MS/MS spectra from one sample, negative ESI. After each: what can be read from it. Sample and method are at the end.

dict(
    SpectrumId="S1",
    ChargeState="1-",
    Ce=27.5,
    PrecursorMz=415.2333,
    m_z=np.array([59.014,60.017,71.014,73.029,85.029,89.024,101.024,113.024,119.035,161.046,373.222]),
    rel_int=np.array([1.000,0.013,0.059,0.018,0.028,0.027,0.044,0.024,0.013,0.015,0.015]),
    label=["C2H3O2-","","C3H3O2-","","","","C4H5O3-","","","",""]
)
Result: C21H35O8-; most likely C21H36O8 as [M-H]-. No structure assigned.

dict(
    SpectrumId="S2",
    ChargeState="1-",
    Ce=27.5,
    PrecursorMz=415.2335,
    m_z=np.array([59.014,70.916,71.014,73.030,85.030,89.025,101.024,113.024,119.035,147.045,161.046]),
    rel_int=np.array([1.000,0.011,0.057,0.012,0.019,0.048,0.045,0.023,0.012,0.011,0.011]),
    label=["C2H3O2-","","C3H3O2-","","","C3H5O3-","C4H5O3-","","","",""]
)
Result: C21H35O8-; most likely C21H36O8 as [M-H]-. No structure assigned.

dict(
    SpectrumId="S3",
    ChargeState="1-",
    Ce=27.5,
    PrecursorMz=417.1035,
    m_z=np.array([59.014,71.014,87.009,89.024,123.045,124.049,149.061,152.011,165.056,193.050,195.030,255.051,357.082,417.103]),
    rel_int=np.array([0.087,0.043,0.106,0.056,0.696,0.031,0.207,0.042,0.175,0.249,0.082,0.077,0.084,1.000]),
    label=["C2H3O2-","C3H3O2-","C3H3O3-","C3H5O3-","C7H7O2-","","C9H9O2-","","C9H9O3-","C10H9O4-","C9H7O5-","C11H11O7- loss of C6H10O5","C15H17O10- loss of C2H4O2","precursor"]
)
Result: Ion formula C17H21O12-; adduct and structure open.

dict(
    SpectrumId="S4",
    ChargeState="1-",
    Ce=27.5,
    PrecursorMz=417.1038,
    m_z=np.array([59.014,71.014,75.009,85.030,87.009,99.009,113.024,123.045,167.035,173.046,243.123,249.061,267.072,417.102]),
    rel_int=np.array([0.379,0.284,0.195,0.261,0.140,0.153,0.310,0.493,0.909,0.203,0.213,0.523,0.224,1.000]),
    label=["C2H3O2-","C3H3O2-","C2H3O3-","C4H5O2-","C3H3O3-","C4H3O3-","C5H5O3-","C7H7O2-","C8H7O4-","C7H9O5-","","C9H13O8- loss of C8H8O4","C9H15O9- loss of C8H6O3","precursor"]
)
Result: C17H21O12-; most likely C17H22O12 as [M-H]-. No structure assigned.
Possible structures for C17H22O12 [M-H]- (probability): 0.12 COc1cc(C(=O)OCC(O)COC2OC(C(=O)O)C(O)C(O)C2O)ccc1O (in silico); 0.04 COc1cc(C(=O)OCC(CO)OC2OC(C(=O)O)C(O)C(O)C2O)ccc1O (in silico); 0.84 none of these

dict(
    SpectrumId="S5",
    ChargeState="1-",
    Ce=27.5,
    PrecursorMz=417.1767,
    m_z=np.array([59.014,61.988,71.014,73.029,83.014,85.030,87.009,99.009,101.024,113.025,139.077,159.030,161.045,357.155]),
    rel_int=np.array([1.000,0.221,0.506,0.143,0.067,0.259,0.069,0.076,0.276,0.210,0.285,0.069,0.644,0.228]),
    label=["C2H3O2-","","C3H3O2-","C3H5O2-","C4H3O2-","C4H5O2-","C3H3O3-","C4H3O3-","C4H5O3-","C5H5O3-","C8H11O2-","C6H7O5-","C6H9O5-","C17H25O8- loss of C2H4O2"]
)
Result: Ion formula C19H29O10-; adduct and structure open.

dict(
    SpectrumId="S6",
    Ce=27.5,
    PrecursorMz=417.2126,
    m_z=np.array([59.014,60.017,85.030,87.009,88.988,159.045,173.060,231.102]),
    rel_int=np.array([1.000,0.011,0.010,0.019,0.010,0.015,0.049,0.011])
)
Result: No annotation.

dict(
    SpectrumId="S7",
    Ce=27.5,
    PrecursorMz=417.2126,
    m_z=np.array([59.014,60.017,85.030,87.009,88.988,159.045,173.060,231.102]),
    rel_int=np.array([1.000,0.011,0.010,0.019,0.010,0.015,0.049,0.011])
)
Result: Unassigned.

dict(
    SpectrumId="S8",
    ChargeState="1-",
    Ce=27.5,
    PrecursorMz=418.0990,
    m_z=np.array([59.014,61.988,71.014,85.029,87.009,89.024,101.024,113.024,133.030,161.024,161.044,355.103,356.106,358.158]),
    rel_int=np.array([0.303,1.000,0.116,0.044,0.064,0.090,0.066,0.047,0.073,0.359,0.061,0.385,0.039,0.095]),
    label=["C2H3O2-","","C3H3O2-","C4H5O2-","C3H3O3-","C3H5O3-","C4H5O3-","C5H5O3-","C8H5O2-","C9H5O3-","","","",""]
)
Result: Precursor ion composition C16H20NO12-; no structure assigned.

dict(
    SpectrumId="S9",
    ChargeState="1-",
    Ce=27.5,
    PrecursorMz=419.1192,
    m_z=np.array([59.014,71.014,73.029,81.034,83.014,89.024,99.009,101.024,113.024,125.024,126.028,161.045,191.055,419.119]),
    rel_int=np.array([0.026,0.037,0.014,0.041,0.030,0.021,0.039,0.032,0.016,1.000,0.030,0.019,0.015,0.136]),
    label=["","","","C5H5O-","","","","","","C6H5O3-","","","","precursor"]
)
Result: Ion formula C17H23O12-; adduct and structure open. Class: Organooxygen compounds.

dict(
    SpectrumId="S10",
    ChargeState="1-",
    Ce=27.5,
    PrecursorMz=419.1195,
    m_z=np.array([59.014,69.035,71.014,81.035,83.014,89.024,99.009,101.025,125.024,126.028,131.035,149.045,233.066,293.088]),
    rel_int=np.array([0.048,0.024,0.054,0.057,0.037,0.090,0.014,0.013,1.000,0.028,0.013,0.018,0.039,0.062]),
    label=["C2H3O2-","","C3H3O2-","C5H5O-","","C3H5O3-","","","C6H5O3-","","","","","C11H17O9- loss of C6H6O3"]
)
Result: C17H23O12-; most likely C17H24O12 as [M-H]-. No structure assigned.
Possible structures for C17H24O12 [M-H]- (probability): 0.07 OCC1(O)COC(OCC2OC(Oc3cc(O)cc(O)c3)C(O)C(O)C2O)C1O (in silico); 0.04 Cc1occc(=O)c1OC1OC(COC2OCC(O)(CO)C2O)C(O)C(O)C1O; 0.89 none of these

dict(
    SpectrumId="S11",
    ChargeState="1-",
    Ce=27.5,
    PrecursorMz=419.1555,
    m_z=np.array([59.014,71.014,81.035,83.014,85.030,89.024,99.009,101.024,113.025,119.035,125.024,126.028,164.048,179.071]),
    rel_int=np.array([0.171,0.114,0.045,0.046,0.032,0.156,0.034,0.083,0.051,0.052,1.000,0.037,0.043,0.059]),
    label=["C2H3O2-","C3H3O2-","C5H5O-","C4H3O2-","","C3H5O3-","","C4H5O3-","C5H5O3-","C4H7O4-","C6H5O3-","","","C10H11O3-"]
)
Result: Formula C18H28O11 ([M-H]-), rings plus double bonds: 5. No structure assigned.

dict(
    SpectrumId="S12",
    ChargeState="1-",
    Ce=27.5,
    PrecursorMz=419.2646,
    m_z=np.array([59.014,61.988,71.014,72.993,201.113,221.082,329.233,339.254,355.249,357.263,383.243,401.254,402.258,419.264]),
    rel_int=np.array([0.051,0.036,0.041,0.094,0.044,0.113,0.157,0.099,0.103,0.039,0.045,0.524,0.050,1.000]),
    label=["C2H3O2-","","C3H3O2-","C2HO3-","C10H17O4-","C12H13O4- loss of C9H26O4","C18H33O5- loss of C3H6O3","C20H35O4- loss of CH4O4","C20H35O5- loss of CH2O2 + H2O","","C21H35O6- loss of 2 H2O","C21H37O7- loss of H2O","","precursor"]
)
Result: C21H39O8-; most likely C21H40O8 as [M-H]-. No structure assigned.

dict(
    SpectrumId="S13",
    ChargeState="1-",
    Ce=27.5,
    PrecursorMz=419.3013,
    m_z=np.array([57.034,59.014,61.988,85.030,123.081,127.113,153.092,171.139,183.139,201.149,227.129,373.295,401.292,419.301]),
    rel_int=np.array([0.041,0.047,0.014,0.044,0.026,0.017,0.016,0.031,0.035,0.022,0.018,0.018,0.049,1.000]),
    label=["C3H5O-","C2H3O2-","","C4H5O2-","C8H11O-","C8H15O-","C9H13O2-","C10H19O2-","C11H19O2-","C11H21O3-","C12H19O4- loss of C10H24O3","C21H41O5- loss of CH2O2","C22H41O6- loss of H2O","precursor"]
)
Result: Ion formula C22H43O7-; adduct and structure open.

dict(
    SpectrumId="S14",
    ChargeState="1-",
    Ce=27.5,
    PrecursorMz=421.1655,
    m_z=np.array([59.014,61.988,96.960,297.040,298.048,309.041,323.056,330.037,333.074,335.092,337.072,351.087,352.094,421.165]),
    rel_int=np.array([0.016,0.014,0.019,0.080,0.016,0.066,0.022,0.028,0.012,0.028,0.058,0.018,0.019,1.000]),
    label=["C2H3O2-","","","C16H9O6- loss of C9H16","C16H10O6-•","C17H9O6- loss of C8H16","C18H11O6- loss of C7H14","","","C20H15O5- loss of C5H10O","C19H13O6- loss of C6H12","C20H15O6- loss of C5H10","","precursor"]
)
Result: Ion formula C25H25O6-; adduct and structure open.

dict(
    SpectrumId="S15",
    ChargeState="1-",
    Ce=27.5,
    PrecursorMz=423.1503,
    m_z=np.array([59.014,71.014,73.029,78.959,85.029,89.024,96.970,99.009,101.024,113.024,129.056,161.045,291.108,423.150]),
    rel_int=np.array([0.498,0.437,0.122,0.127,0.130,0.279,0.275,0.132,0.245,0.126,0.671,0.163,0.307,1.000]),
    label=["C2H3O2-","C3H3O2-","C3H5O2-","","C4H5O2-","C3H5O3-","","C4H3O3-","C4H5O3-","C5H5O3-","C6H9O3-","C6H9O5-","","precursor"]
)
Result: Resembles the [M-H]- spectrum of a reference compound (Cc1occc(=O)c1OC1OC(COC2OCC(O)(CO)C2O)C(O)C(O)C1O, m/z 419.1195); the precursor differs by +H4. That gives C17H28O12 ([M-H]-). The link is tentative.

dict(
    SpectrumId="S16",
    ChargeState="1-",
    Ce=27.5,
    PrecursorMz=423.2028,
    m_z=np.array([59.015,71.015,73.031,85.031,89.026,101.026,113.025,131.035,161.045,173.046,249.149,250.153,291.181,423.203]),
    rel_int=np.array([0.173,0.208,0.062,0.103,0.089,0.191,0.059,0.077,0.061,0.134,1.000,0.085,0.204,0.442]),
    label=["C2H3O2-","C3H3O2-","C3H5O2-","C4H5O2-","","","C5H5O3-","C5H7O4-","C6H9O5-","C7H9O5-","C15H21O3- loss of C7H10O5","","C14H27O6- loss of C8H4O2","precursor"]
)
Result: C22H31O8-; most likely C22H32O8 as [M-H]-. No structure assigned.

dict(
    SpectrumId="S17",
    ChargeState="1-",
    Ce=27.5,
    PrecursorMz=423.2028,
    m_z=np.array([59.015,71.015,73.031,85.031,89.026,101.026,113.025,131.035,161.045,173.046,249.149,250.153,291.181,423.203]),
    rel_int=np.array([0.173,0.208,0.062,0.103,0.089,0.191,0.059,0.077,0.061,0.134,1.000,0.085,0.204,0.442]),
    label=["C2H3O2-","C3H3O2-","C3H5O2-","C4H5O2-","","","C5H5O3-","C5H7O4-","C6H9O5-","C7H9O5-","C15H21O3- loss of C7H10O5","","C14H27O6- loss of C8H4O2","precursor"]
)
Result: C22H31O8-; most likely C22H32O8 as [M-H]-. No structure assigned.

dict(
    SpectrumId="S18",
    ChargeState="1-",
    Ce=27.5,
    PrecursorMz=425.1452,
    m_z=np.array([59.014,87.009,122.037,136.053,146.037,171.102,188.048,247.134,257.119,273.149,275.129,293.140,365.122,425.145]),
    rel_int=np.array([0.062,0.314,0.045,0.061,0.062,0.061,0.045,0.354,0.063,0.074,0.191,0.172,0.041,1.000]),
    label=["C2H3O2-","C3H3O3-","C7H6O2-•","C8H8O2-•","C9H6O2-•","C9H15O3-","C11H8O3-•","C15H19O3- loss of C5H6O7","C16H17O3- loss of C4H8O7","C17H21O3- loss of C3H4O7","C16H19O4- loss of C4H6O6","C16H21O5- loss of C4H4O5","","precursor"]
)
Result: Tentative composition C20H25O10-.

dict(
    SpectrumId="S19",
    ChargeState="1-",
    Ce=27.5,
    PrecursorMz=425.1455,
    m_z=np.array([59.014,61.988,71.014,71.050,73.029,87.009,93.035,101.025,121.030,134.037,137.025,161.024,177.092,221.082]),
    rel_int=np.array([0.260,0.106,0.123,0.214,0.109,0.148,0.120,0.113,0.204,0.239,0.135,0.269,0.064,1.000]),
    label=["C2H3O2-","","C3H3O2-","C4H7O-","C3H5O2-","C3H3O3-","C6H5O-","C4H5O3-","C7H5O2-","C8H6O2-•","C7H5O3-","C9H5O3-","C11H13O2-","C12H13O4-"]
)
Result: Ion formula C20H25O10-; adduct and structure open.

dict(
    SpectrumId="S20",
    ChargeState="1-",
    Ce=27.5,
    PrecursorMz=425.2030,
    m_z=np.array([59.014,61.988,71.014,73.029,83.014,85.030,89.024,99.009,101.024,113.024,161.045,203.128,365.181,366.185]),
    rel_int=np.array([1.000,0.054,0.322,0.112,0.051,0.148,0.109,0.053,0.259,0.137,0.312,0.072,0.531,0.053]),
    label=["C2H3O2-","","C3H3O2-","C3H5O2-","C4H3O2-","C4H5O2-","C3H5O3-","C4H3O3-","C4H5O3-","C5H5O3-","C6H9O5-","","C16H29O9- loss of C2H4O2",""]
)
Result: Ion formula C18H33O11-; adduct and structure open.

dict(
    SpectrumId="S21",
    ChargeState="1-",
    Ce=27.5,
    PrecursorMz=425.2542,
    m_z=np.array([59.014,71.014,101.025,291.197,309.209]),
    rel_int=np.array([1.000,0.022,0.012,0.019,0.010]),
    label=["C2H3O2-","","","",""]
)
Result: Ion formula C23H37O7-; adduct and structure open.

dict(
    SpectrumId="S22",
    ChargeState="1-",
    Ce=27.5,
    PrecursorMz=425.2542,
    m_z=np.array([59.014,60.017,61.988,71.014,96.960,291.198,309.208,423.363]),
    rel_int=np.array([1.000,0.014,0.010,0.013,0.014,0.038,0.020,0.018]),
    label=["C2H3O2-","","","","","","",""]
)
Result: Ion formula C23H37O7-; adduct and structure open.

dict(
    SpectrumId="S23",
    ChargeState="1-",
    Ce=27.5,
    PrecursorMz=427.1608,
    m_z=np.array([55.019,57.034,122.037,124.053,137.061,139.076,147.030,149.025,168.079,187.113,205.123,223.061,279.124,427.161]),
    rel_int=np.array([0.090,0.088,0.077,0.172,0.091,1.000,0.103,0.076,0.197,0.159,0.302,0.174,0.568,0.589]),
    label=["C3H3O-","C3H5O-","","C7H8O2-•","C8H9O2-","C8H11O2-","C5H7O5-","C8H5O3-","C9H12O3-•","C13H15O-","C13H17O2-","C11H11O5-","C15H19O5- loss of C5H8O5","precursor"]
)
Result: C20H27O10-; most likely C20H28O10 as [M-H]-. No structure assigned.

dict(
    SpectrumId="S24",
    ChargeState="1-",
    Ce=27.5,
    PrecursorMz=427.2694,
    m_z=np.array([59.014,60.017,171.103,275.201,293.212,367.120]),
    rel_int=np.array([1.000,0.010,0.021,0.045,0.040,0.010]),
    label=["C2H3O2-","","","C18H27O2- loss of C5H12O5","C18H29O3- loss of C5H10O4",""]
)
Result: Ion formula C23H39O7-; adduct and structure open.

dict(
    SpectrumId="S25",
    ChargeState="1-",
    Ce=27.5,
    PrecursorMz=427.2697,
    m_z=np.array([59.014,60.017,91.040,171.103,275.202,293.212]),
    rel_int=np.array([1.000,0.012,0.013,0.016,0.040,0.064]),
    label=["C2H3O2-","","","","C18H27O2- loss of C5H12O5","C18H29O3- loss of C5H10O4"]
)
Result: Ion formula C23H39O7-; adduct and structure open.

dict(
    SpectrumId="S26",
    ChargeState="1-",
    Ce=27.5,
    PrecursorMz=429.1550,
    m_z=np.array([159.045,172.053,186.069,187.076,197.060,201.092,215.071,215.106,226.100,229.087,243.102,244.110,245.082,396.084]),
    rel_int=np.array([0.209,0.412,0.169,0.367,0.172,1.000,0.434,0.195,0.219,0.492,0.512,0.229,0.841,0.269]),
    label=["C10H7O2-","C11H8O2-•","C12H10O2-•","C12H11O2-","C13H9O2-","C13H13O2-","C13H11O3-","","C15H14O2-•","C14H13O3-","C15H15O3- loss of C8H10O5","","C14H13O4- loss of C9H12O4",""]
)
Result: C23H25O8-; most likely C23H26O8 as [M-H]-. No structure assigned.

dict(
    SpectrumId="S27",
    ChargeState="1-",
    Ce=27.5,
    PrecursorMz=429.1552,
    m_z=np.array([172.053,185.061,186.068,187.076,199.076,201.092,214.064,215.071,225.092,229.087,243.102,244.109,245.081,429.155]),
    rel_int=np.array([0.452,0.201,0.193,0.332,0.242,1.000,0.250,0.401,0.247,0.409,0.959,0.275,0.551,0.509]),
    label=["C11H8O2-•","C12H9O2-","C12H10O2-•","C12H11O2-","C13H11O2-","C13H13O2-","C13H10O3-•","C13H11O3-","C15H13O2-","C14H13O3-","C15H15O3- loss of C8H10O5","","C14H13O4- loss of C9H12O4","precursor"]
)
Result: C23H25O8-; most likely C23H26O8 as [M-H]-. No structure assigned.

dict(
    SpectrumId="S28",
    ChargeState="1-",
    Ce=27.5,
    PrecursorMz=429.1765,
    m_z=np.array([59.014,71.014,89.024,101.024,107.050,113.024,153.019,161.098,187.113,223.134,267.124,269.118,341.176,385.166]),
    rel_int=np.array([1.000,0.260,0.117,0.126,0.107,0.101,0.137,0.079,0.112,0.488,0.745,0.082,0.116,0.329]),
    label=["C2H3O2-","C3H3O2-","C3H5O3-","C4H5O3-","C7H7O-","C5H5O3-","C7H5O4-","C11H13O-","C13H15O-","C13H19O3-","C14H19O5- loss of C6H10O5","C17H17O3- loss of C3H12O7","",""]
)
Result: C20H29O10-; most likely C20H30O10 as [M-H]-. No structure assigned.

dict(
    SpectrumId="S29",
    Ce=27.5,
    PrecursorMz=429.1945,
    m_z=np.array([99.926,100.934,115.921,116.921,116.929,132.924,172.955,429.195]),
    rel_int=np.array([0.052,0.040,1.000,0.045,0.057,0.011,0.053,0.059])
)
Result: Not annotated.

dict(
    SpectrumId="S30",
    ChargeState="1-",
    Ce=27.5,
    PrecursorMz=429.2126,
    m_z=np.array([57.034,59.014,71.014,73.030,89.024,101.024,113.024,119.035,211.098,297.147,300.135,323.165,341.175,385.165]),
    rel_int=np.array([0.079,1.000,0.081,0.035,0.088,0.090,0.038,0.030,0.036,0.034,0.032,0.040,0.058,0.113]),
    label=["C3H5O-","C2H3O2-","C3H3O2-","","C3H5O3-","C4H5O3-","","","","","","","",""]
)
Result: Ion formula C21H33O9-; adduct and structure open.

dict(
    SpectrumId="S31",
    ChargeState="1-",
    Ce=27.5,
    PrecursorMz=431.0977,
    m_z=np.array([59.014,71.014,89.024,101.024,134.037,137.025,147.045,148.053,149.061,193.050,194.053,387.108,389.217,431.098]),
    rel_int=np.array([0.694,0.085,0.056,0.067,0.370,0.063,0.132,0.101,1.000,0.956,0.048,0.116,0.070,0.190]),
    label=["C2H3O2-","C3H3O2-","C3H5O3-","C4H5O3-","C8H6O2-•","C7H5O3-","C9H7O2-","C9H8O2-•","C9H9O2-","C10H9O4-","","C20H19O8- loss of CO2","","precursor"]
)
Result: C21H19O10-; most likely C21H20O10 as [M-H]-. No structure assigned.

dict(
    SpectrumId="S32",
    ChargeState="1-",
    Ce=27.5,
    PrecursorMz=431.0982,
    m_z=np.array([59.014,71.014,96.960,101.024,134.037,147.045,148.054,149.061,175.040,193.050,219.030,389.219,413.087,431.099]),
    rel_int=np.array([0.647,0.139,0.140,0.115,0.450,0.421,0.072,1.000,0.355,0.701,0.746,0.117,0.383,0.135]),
    label=["C2H3O2-","C3H3O2-","","C4H5O3-","C8H6O2-•","C9H7O2-","","C9H9O2-","C10H7O3-","C10H9O4-","C11H7O5-","","C21H17O9- loss of H2O","precursor"]
)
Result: C21H19O10-; most likely C21H20O10 as [M-H]-. No structure assigned.

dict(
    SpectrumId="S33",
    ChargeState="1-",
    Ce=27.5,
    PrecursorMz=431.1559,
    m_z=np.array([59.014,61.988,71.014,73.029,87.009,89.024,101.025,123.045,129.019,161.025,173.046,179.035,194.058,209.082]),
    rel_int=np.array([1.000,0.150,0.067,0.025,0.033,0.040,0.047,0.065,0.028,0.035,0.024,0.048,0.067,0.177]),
    label=["C2H3O2-","","C3H3O2-","","","C3H5O3-","C4H5O3-","C7H7O2-","","","","C9H7O4-","","C11H13O4-"]
)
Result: Ion formula C19H27O11-; adduct and structure open.
